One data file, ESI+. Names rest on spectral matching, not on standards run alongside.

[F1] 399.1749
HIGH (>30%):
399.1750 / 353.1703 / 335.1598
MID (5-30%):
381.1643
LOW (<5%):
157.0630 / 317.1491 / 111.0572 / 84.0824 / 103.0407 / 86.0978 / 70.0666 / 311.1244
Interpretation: Formula only (level 4): C18H26N2O8, [M+H]+. Observed at 186 s.
Annotated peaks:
  317.1491 C17H21N2O4+ loss of CH6O4
  335.1598 C17H23N2O5+ loss of CH2O2 + H2O
  353.1703 C17H25N2O6+ loss of CH2O2
  381.1643 C18H25N2O7+ loss of H2O
  399.1750 precursor

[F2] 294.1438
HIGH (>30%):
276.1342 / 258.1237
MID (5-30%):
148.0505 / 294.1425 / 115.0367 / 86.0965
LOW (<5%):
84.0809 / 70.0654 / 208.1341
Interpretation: Likely formula C14H19N3O4 ([M+H]+, ion C14H20N3O4+). Observed at 179 s.
Annotated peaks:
  84.0809 C5H10N+
  86.0965 C5H12N+
  148.0505 C7H6N3O+
  258.1237 C14H16N3O2+ loss of 2 H2O
  276.1342 C14H18N3O3+ loss of H2O
  294.1425 precursor

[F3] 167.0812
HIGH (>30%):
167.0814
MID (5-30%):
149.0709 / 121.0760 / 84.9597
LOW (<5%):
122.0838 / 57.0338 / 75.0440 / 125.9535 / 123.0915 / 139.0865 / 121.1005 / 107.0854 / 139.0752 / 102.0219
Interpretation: Likely formula C8H10N2O2 ([M+H]+, ion C8H11N2O2+). Observed at 172 s.
Annotated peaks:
  57.0338 C3H5O+
  75.0440 C3H7O2+ loss of C5H4N2
  121.0760 C7H9N2+ loss of CH2O2
  122.0838 C7H10N2+•
  123.0915 C7H11N2+ loss of CO2
  139.0865 C7H11N2O+ loss of CO
  149.0709 C8H9N2O+ loss of H2O
  167.0814 precursor

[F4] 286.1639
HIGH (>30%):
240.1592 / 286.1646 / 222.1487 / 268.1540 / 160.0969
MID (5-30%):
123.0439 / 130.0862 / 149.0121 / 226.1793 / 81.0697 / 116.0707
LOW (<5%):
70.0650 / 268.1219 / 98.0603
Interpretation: Likely formula C14H23NO5 ([M+H]+, ion C14H24NO5+). Class: Carboxylic acids and derivatives. Observed at 188 s.
Annotated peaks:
  70.0650 C4H8N+
  81.0697 C6H9+
  116.0707 C5H10NO2+
  123.0439 C7H7O2+
  130.0862 C6H12NO2+
  160.0969 C7H14NO3+
  222.1487 C13H20NO2+ loss of CH2O2 + H2O
  240.1592 C13H22NO3+ loss of CH2O2
  268.1540 C14H22NO4+ loss of H2O
  286.1646 precursor

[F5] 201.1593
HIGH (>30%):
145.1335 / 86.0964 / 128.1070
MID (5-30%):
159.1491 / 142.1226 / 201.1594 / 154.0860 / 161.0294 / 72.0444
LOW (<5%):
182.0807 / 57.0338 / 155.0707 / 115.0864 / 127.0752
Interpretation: Level 2: C10H20N2O2 | [M+H]+ | C(=O)(CC)NCCCCCNC(C)=O. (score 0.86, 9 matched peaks). Observed at 168 s.
Annotated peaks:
  57.0338 C3H5O+
  72.0444 C3H6NO+
  86.0964 C5H12N+
  128.1070 C7H14NO+ loss of C3H7NO
  142.1226 C8H16NO+ (*CCCCCNC(=O)CC)
  145.1335 C7H17N2O+ (*NCCCCCNC(C)=O)
  159.1491 C8H19N2O+ loss of C2H2O
  201.1594 precursor

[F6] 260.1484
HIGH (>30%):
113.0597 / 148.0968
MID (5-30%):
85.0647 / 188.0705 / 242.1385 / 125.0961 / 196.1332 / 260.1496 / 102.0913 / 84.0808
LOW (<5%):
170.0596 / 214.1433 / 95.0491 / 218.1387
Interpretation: Likely formula C12H21NO5 ([M+H]+, ion C12H22NO5+). Class: Carboxylic acids and derivatives. Observed at 175 s.
Annotated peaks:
  84.0808 C5H10N+
  85.0647 C5H9O+
  95.0491 C6H7O+
  102.0913 C5H12NO+
  113.0597 C6H9O2+
  125.0961 C8H13O+
  148.0968 C6H14NO3+
  196.1332 C11H18NO2+ loss of CH2O2 + H2O
  214.1433 C11H20NO3+ loss of CH2O2
  242.1385 C12H20NO4+ loss of H2O
  260.1496 precursor

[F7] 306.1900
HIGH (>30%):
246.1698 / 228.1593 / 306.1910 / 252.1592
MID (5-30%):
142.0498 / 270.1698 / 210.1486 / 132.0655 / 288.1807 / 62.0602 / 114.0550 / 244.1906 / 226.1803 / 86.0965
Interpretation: Likely formula C14H27NO6 ([M+H]+, ion C14H28NO6+). Observed at 175 s.
Annotated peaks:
  62.0602 C2H8NO+
  86.0965 C5H12N+
  114.0550 C5H8NO2+
  132.0655 C5H10NO3+
  142.0498 C6H8NO3+
  210.1486 C12H20NO2+ loss of C2H8O4
  226.1803 C13H24NO2+ loss of CH4O4
  228.1593 C12H22NO3+ loss of C2H6O3
  244.1906 C13H26NO3+ loss of CH2O3
  246.1698 C12H24NO4+ loss of C2H4O2
  252.1592 C14H22NO3+ loss of 3 H2O
  270.1698 C14H24NO4+ loss of 2 H2O
  288.1807 C14H26NO5+ loss of H2O
  306.1910 precursor

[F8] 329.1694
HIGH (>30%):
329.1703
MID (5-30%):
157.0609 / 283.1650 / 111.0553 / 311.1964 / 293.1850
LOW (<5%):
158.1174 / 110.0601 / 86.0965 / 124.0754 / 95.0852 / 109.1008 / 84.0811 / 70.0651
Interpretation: Ion formula probably C15H25N2O6+. Observed at 190 s.
Annotated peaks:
  84.0811 C5H10N+
  86.0965 C5H12N+
  95.0852 C7H11+
  109.1008 C8H13+
  110.0601 C6H8NO+
  111.0553 C5H7N2O+
  124.0754 C7H10NO+
  157.0609 C6H9N2O3+
  158.1174 C8H16NO2+
  283.1650 C14H23N2O4+ loss of CH2O2
  329.1703 precursor

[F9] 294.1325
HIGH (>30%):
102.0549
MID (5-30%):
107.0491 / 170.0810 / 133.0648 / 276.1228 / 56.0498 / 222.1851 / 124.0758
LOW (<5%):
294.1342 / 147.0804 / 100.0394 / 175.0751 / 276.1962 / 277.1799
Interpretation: Likely formula C15H19NO5 ([M+H]+, ion C15H20NO5+). Class: Carboxylic acids and derivatives. Observed at 191 s.
Annotated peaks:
  56.0498 C3H6N+
  100.0394 C4H6NO2+
  102.0549 C4H8NO2+
  107.0491 C7H7O+
  124.0758 C7H10NO+
  133.0648 C9H9O+
  147.0804 C10H11O+
  170.0810 C8H12NO3+
  276.1228 C15H18NO4+ loss of H2O
  294.1342 precursor

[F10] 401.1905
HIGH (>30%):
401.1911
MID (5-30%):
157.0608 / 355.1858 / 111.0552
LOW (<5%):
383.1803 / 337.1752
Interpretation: Ion formula probably C18H29N2O8+. Observed at 179 s.
Annotated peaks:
  111.0552 C5H7N2O+
  157.0608 C6H9N2O3+
  337.1752 C17H25N2O5+ loss of CH2O2 + H2O
  355.1858 C17H27N2O6+ loss of CH2O2
  383.1803 C18H27N2O7+ loss of H2O
  401.1911 precursor

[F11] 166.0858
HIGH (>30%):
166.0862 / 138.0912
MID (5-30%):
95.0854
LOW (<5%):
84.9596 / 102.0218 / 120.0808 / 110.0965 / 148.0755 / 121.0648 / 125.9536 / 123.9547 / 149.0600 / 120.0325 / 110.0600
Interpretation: The ion is C9H12NO2+. Observed at 177 s.
Annotated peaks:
  95.0854 C7H11+ loss of C2HNO2
  120.0808 C8H10N+ loss of CH2O2
  138.0912 C8H12NO+ loss of CO
  166.0862 precursor

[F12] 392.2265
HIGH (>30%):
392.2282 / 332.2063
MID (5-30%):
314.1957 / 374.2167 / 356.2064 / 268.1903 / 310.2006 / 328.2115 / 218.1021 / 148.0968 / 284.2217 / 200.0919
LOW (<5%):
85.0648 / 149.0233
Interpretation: Likely formula C18H33NO8 ([M+H]+, ion C18H34NO8+). Observed at 180 s.
Annotated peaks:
  85.0648 C5H9O+
  148.0968 C6H14NO3+
  149.0233 C8H5O3+
  200.0919 C9H14NO4+
  218.1021 C9H16NO5+
  268.1903 C15H26NO3+
  284.2217 C16H30NO3+
  310.2006 C17H28NO4+ loss of CH6O4
  314.1957 C16H28NO5+ loss of C2H6O3
  328.2115 C17H30NO5+ loss of CH2O2 + H2O
  332.2063 C16H30NO6+ loss of C2H4O2
  356.2064 C18H30NO6+ loss of 2 H2O
  374.2167 C18H32NO7+ loss of H2O
  392.2282 precursor

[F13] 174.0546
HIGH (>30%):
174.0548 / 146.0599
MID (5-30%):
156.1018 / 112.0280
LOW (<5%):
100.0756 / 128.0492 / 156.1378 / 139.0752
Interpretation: Likely formula C10H7NO2 ([M+H]+, ion C10H8NO2+). Observed at 174 s.
Ranked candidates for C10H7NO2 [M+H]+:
  2-quinolinecarboxylic acid, O=C(O)c1ccc2ccccc2n1: 0.47
  other: 0.53
Annotated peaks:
  146.0599 C9H8NO+ loss of CO
  174.0548 precursor

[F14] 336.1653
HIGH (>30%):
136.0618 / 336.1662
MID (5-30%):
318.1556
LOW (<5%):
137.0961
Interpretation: Ion formula probably C15H22N5O4+. Observed at 187 s.
Annotated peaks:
  136.0618 C5H6N5+
  318.1556 C15H20N5O3+ loss of H2O
  336.1662 precursor

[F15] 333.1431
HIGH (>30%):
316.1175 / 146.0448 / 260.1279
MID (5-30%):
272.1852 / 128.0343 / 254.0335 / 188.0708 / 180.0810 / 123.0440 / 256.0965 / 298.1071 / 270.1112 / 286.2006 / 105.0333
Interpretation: Likely formula C17H20N2O5 ([M+H]+, ion C17H21N2O5+). Observed at 188 s.
Annotated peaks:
  105.0333 C7H5O+
  123.0440 C7H7O2+
  128.0343 C5H6NO3+
  146.0448 C5H8NO4+
  180.0810 C13H10N+
  188.0708 C11H10NO2+
  256.0965 C15H14NO3+ loss of C2H7NO2
  260.1279 C15H18NO3+ loss of C2H3NO2
  298.1071 C17H16NO4+ loss of H2O + NH3
  316.1175 C17H18NO5+ loss of NH3

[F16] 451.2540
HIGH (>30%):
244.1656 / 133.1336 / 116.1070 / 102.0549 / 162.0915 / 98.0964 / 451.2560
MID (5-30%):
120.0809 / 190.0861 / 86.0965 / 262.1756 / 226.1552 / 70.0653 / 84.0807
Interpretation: Likely formula C22H34N4O6 ([M+H]+, ion C22H35N4O6+). Observed at 169 s.
Annotated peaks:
  70.0653 C4H8N+
  84.0807 C5H10N+
  86.0965 C5H12N+
  98.0964 C6H12N+
  102.0549 C4H8NO2+
  116.1070 C6H14NO+
  120.0809 C8H10N+
  133.1336 C6H17N2O+
  162.0915 C10H12NO+
  190.0861 C11H12NO2+
  226.1552 C11H20N3O2+
  244.1656 C11H22N3O3+
  262.1756 C11H24N3O4+
  451.2560 precursor

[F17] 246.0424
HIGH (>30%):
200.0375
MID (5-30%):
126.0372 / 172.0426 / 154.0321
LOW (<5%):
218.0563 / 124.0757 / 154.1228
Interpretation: Likely formula C9H11NO5S ([M+H]+, ion C9H12NO5S+). Class: Carboxylic acids and derivatives. Observed at 170 s.
Annotated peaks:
  126.0372 C6H8NS+
  154.0321 C7H8NOS+ loss of C2H4O4
  172.0426 C7H10NO2S+ loss of C2H2O3
  200.0375 C8H10NO3S+ loss of CH2O2

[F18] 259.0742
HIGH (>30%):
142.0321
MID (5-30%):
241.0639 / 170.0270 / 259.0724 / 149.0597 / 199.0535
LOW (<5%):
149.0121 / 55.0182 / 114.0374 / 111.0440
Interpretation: Likely formula C10H14N2O4S ([M+H]+, ion C10H15N2O4S+). Observed at 170 s.
Annotated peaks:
  142.0321 C6H8NOS+
  149.0597 C9H9O2+
  170.0270 C7H8NO2S+ loss of C3H7NO2
  199.0535 C8H11N2O2S+ loss of C2H4O2
  241.0639 C10H13N2O3S+ loss of H2O
  259.0724 precursor

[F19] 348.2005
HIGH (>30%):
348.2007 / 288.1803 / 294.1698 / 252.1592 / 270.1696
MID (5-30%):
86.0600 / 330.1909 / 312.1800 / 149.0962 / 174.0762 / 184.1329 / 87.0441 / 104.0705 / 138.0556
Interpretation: Ion formula probably C16H30NO7+. Observed at 182 s.
Annotated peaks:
  86.0600 C4H8NO+
  87.0441 C4H7O2+
  104.0705 C4H10NO2+
  138.0556 C7H8NO2+
  149.0962 C10H13O+
  174.0762 C7H12NO4+
  184.1329 C10H18NO2+
  252.1592 C14H22NO3+ loss of C2H8O4
  270.1696 C14H24NO4+ loss of C2H6O3
  288.1803 C14H26NO5+ loss of C2H4O2
  294.1698 C16H24NO4+ loss of 3 H2O
  312.1800 C16H26NO5+ loss of 2 H2O
  330.1909 C16H28NO6+ loss of H2O
  348.2007 precursor

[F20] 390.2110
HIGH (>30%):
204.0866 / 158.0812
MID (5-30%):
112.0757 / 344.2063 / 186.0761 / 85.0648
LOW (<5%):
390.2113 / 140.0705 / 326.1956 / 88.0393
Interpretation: The ion is C18H32NO8+. Observed at 185 s.
Annotated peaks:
  85.0648 C5H9O+
  112.0757 C6H10NO+
  158.0812 C7H12NO3+
  186.0761 C8H12NO4+
  204.0866 C8H14NO5+
  344.2063 C17H30NO6+ loss of CH2O2
  390.2113 precursor

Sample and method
Organism: Gorilla gorilla
Acquired on: Q Exactive
This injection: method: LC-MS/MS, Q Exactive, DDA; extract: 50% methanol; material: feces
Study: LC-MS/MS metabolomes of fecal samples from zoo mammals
